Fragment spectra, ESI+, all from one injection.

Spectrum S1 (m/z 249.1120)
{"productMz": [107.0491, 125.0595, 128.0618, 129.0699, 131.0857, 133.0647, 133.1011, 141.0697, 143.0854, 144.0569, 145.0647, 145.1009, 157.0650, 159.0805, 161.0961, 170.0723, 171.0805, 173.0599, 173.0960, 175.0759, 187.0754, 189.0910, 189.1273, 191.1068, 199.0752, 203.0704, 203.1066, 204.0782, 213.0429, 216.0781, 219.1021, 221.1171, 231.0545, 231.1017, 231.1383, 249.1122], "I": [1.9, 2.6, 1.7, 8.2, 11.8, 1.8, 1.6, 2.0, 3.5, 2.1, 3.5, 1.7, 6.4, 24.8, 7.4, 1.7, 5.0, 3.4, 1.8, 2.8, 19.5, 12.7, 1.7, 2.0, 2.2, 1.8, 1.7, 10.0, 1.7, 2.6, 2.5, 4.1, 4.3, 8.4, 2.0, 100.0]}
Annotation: Peaks explained: 231.1017 C14H15O3+, 189.0910 C12H13O2+, 187.0754 C12H11O2+, 159.0805 C11H11O+, 131.0857 C10H11+, 129.0699 C10H9+. Composition C14H17O4+; not identified further. (p = 1.00). Observed at 149 s.

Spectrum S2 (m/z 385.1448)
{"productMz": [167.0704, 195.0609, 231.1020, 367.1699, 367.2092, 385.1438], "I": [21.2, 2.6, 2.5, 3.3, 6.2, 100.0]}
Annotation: Unassigned. Observed at 126 s.

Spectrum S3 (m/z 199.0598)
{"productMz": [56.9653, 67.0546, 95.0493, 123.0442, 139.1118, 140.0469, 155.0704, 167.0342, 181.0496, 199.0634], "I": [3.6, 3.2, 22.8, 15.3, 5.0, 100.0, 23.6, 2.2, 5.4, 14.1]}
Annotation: Losses: H2O (water) to 181.0496, CO2 (carbon dioxide) to 155.0704. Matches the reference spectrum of Syringic acid. Formula C9H10O5, ion [M+H]+, structure COc1cc(C(=O)O)cc(OC)c1O. Compound class: Benzenoids > Benzene and substituted derivatives. Observed at 147 s.

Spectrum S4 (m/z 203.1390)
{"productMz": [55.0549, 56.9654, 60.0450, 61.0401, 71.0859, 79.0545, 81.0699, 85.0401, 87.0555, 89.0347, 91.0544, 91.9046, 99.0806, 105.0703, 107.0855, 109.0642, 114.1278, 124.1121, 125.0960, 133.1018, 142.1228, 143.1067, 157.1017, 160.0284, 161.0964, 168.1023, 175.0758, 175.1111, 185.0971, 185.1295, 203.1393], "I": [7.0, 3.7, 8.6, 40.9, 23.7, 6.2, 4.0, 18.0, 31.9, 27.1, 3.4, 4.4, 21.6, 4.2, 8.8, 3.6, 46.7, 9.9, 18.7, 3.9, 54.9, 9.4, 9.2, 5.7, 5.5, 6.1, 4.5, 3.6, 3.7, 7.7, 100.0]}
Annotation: Assigned ions: 142.1228 C8H16NO+, 114.1278 C7H16N+, 87.0555 C3H7N2O+. Composition C9H19N2O3+; not identified further. (p = 1.00). Observed at 132 s.

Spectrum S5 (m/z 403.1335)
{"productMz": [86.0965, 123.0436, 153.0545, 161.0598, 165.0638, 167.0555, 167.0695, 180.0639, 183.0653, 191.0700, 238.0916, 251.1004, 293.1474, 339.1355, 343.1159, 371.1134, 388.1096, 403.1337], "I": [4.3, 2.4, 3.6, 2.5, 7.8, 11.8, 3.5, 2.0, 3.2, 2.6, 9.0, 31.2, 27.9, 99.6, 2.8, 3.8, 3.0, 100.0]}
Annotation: No confident match or formula. Observed at 142 s.

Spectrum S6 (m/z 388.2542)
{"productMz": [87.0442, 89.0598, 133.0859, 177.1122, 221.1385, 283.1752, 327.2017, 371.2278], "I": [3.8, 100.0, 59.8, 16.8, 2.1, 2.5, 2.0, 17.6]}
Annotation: Best structure, with high confidence: Octaethylene glycol, OCCOCCOCCOCCOCCOCCOCCOCCO (C16H34O9, [M+NH4]+). Class: Organooxygen compounds. (p = 0.91). Observed at 138 s.
Chance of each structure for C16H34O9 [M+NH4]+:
- Octaethylene glycol, OCCOCCOCCOCCOCCOCCOCCOCCO, p=91%
- something else, p=9%

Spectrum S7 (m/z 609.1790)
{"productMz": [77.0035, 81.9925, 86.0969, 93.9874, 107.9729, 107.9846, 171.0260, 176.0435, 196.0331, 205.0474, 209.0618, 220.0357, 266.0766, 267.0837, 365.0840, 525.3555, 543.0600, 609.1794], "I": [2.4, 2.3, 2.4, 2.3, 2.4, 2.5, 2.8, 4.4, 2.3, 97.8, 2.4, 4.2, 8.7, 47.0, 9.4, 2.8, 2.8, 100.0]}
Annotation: Fragment formulas: 365.0840 C15H18NaO9+, 267.0837 C11H16NaO6+, 205.0474 C9H10NaO4+. Likely formula C26H34O15 ([M+Na]+, ion C26H34NaO15+). Class: Tannins. (p = 0.95). Observed at 140 s.
Chance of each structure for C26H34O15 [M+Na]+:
- COc1cc(C(=O)OCC2OC(OC(CO)C(O)c3cc(OC)c(O)c(OC)c3)C(O)C(O)C2O)cc(OC)c1O, p=22%
- COc1cc(C(=O)OCC2OC(Oc3c(OC)cc(C(O)C(O)CO)cc3OC)C(O)C(O)C2O)cc(OC)c1O (in silico), p=15%
- something else, p=63%

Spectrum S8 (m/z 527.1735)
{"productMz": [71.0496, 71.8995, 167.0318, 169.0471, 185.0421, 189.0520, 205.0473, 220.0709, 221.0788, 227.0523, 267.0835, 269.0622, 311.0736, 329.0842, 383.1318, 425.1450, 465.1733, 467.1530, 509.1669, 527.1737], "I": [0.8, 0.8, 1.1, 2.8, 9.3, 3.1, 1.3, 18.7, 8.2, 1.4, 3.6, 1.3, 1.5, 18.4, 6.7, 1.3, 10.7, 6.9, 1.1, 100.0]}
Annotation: Assigned ions: 465.1733 C21H30NaO10+, 329.0842 C12H18NaO9+. Likely formula C22H32O13 ([M+Na]+, ion C22H32NaO13+). Class: Saccharolipids. (p = 0.98). Observed at 137 s.
Chance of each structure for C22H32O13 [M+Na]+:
- COc1cc(CCO)cc(OC)c1OC1OC(COC(=O)CC(C)(O)CC(=O)O)C(O)C(O)C1O (in silico), p=10%
- COc1cc(CC(O)CO)ccc1OC1OC(COC(=O)CC(C)(O)CC(=O)O)C(O)C(O)C1O (in silico), p=4%
- something else, p=86%

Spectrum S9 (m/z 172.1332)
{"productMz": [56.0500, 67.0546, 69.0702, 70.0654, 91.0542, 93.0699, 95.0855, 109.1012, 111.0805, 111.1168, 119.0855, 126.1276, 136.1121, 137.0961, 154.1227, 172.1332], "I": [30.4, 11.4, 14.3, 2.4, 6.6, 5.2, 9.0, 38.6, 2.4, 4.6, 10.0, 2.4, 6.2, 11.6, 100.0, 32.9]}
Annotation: Peaks explained: 154.1227 C9H16NO+, 137.0961 C9H13O+, 109.1012 C8H13+, 69.0702 C5H9+, 67.0546 C5H7+, 56.0500 C3H6N+. Composition C9H18NO2+; not identified further. May be an in-source fragment. (p = 1.00). Observed at 147 s.

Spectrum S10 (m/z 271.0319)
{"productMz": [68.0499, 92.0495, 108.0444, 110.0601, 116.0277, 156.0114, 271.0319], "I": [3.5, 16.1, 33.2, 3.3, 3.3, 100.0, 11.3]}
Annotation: Main product ions: 156.0114 C6H6NO2S+, 108.0444 C6H6NO+, 92.0495 C6H6N+. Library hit: sulfamethizole; C9H10N4O2S2; [M+H]+; Cc1nnc(NS(=O)(=O)c2ccc(N)cc2)s1. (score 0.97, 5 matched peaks). Observed at 132 s.

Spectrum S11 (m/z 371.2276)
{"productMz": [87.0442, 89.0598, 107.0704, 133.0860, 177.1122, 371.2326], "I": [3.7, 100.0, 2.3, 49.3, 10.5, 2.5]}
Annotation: Composition C16H35O9+; not identified further. Class: Organooxygen compounds. (p = 0.99). Observed at 138 s.

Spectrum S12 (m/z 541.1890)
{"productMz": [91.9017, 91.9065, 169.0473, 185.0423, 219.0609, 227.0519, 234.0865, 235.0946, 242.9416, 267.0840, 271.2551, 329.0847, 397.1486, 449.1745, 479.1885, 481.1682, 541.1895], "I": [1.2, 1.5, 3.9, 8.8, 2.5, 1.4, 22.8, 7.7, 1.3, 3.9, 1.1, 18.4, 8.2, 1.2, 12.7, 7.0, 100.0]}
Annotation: Likely formula C23H34O13 ([M+Na]+, ion C23H34NaO13+). Class: Saccharolipids. (p = 0.99). Observed at 148 s.
Chance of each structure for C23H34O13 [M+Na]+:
- COc1cc(CCCO)cc(OC)c1OC1OC(COC(=O)CC(C)(O)CC(=O)O)C(O)C(O)C1O (in silico), p=21%
- something else, p=79%

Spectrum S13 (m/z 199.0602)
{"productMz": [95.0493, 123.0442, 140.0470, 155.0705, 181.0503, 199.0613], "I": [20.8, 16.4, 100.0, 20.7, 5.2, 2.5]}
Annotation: Losses: H2O (water) to 181.0503, CO2 (carbon dioxide) to 155.0705. Syringic acid, C9H10O5, [M+H]+, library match (level 2). SMILES COc1cc(C(=O)O)cc(OC)c1O. Observed at 126 s.

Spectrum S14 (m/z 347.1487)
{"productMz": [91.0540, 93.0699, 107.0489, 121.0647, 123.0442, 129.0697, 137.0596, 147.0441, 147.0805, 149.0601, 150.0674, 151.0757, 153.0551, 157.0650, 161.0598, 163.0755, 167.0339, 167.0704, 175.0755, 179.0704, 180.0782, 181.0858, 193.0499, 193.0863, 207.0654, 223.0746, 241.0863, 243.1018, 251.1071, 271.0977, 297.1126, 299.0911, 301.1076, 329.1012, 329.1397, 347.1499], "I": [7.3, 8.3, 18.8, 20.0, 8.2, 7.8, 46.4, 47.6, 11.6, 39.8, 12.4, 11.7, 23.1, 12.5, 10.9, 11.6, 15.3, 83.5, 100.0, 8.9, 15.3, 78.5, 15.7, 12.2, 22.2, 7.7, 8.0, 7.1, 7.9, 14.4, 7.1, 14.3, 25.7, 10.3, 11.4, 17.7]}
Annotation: Main product ions: 181.0858 C10H13O3+, 175.0755 C11H11O2+, 167.0704 C9H11O3+, 149.0601 C9H9O2+, 147.0441 C9H7O2+, 137.0596 C8H9O2+. Composition C19H23O6+; not identified further. (p = 1.00). Observed at 144 s.

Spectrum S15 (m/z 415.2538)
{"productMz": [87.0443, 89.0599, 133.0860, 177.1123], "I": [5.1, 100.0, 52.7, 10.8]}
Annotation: Peaks explained: 177.1123 C8H17O4+, 133.0860 C6H13O3+, 89.0599 C4H9O2+, 87.0443 C4H7O2+. Formula C18H38O10, ion [M+H]+. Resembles Nonaethylene glycol (O(CCOCCO)CCOCCOCCOCCOCCOCCOCCO) but not peak for peak; possibly an isomer. (Organic oxygen compounds > Organooxygen compounds). Observed at 147 s.

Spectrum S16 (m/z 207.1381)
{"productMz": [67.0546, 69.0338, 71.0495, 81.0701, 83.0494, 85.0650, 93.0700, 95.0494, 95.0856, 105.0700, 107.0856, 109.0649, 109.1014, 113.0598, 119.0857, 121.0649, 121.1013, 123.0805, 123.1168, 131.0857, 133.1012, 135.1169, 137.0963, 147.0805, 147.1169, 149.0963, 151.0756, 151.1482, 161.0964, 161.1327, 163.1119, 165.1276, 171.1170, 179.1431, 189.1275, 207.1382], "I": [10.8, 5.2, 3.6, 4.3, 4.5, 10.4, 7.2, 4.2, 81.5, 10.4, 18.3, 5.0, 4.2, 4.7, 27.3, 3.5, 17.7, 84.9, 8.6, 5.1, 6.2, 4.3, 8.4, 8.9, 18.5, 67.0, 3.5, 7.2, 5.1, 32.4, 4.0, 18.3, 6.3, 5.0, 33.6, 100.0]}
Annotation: Fragment formulas: 149.0963 C10H13O+, 123.0805 C8H11O+, 95.0856 C7H11+. Composition C13H19O2+; not identified further. (p = 1.00). Observed at 133 s.

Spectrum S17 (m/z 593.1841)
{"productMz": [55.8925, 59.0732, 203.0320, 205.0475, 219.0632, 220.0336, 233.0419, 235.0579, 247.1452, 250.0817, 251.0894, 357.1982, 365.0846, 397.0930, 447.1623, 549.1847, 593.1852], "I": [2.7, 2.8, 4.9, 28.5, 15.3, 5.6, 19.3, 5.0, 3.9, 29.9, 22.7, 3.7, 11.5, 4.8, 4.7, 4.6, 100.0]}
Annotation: Main product ions: 251.0894 C11H16NaO5+, 233.0419 C10H10NaO5+, 205.0475 C9H10NaO4+. Likely formula C26H34O14 ([M+Na]+, ion C26H34NaO14+). (p = 0.95). Observed at 150 s.
Chance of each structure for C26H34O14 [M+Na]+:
- COc1cc(C(=O)OCC2OC(Oc3c(OC)cc(CC(O)CO)cc3OC)C(O)C(O)C2O)cc(OC)c1O (in silico), p=11%
- something else, p=89%

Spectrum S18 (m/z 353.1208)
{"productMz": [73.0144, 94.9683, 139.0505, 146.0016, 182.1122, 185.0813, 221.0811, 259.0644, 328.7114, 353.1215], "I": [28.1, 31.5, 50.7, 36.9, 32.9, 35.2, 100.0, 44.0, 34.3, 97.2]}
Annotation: Unassigned. Observed at 125 s.

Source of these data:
Organism or sample type: Homo sapiens
MS platform: Q Exactive
Treatment: bacteriophage therapy with antibiotics
Material: skin swab
Method: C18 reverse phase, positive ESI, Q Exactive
Extract: ethanol-water (1:1)
Time: day 1
Clinical group: Staphylococcus aureus device infection
Project: Bacteriophage
